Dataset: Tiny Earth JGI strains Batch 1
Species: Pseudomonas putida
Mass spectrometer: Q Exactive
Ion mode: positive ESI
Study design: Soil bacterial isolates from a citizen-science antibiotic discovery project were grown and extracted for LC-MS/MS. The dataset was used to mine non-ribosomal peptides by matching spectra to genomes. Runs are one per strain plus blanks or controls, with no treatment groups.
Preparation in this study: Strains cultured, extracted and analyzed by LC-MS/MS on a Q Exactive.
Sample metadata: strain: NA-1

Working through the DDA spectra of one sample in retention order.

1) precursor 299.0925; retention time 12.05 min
intense (40-100%): 103.0549 [C8H7+],107.0498 [C7H7O+],181.0502 [C9H9O4+]
moderate (10-40%): 79.0551 [C6H7+],91.0549 [C7H7+],131.0497 [C9H7O+],163.0396 [C9H7O3+],167.0344 [C8H7O4+],181.0135 [C8H5O5+],181.0655 [C13H9O+],193.0502 [C10H9O4+],209.0604 [C14H9O2+],213.0915 [C14H13O2+],241.0866 [C15H13O3+],269.0816 [C16H13O4+],271.0973 [C16H15O4+],299.0918 [C17H15O5+ (precursor)]
faint (0-10%): 130.0504,136.0622,226.0632,239.0708 [C15H11O3+],257.1072
Annotation: Ion formula C17H15O5+; adduct and structure open. (p = 1.00)

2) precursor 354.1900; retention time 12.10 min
intense (40-100%): 103.0760 [C5H11O2+],354.1894 [C16H29NNaO6+ (precursor)]
moderate (10-40%): 177.1256 [C10H18NaO+],253.1418 [C12H22NaO4+]
faint (0-10%): 59.0500 [C3H7O+],70.0659 [C4H8N+],87.0447 [C4H7O2+],177.9708,209.1517 [C11H22NaO2+]
Annotation: C16H29NNaO6+; most likely C16H29NO6 as [M+Na]+. No structure assigned. This ion alone may not settle the call. (p = 0.91)

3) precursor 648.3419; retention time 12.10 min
intense (40-100%): 70.0659 [C4H8N+],229.1553 [C11H21N2O3+]
moderate (10-40%): 98.0971 [C6H12N+],130.0659 [C9H8N+],229.1342 [C14H17N2O+],261.1606 [C15H21N2O2+],293.1291 [C18H17N2O2+],374.1876 [C23H24N3O2+],392.1967 [C20H28N2O6+•],420.1932 [C24H26N3O4+]
faint (0-10%): 158.0604 [C10H8NO+],289.1552 [C16H21N2O3+],630.3322 [C35H44N5O6+],648.3398 [C35H46N5O7+ (precursor)]
Annotation: C35H46N5O7+; most likely C35H45N5O7 as [M+H]+. No structure assigned. (p = 0.97)
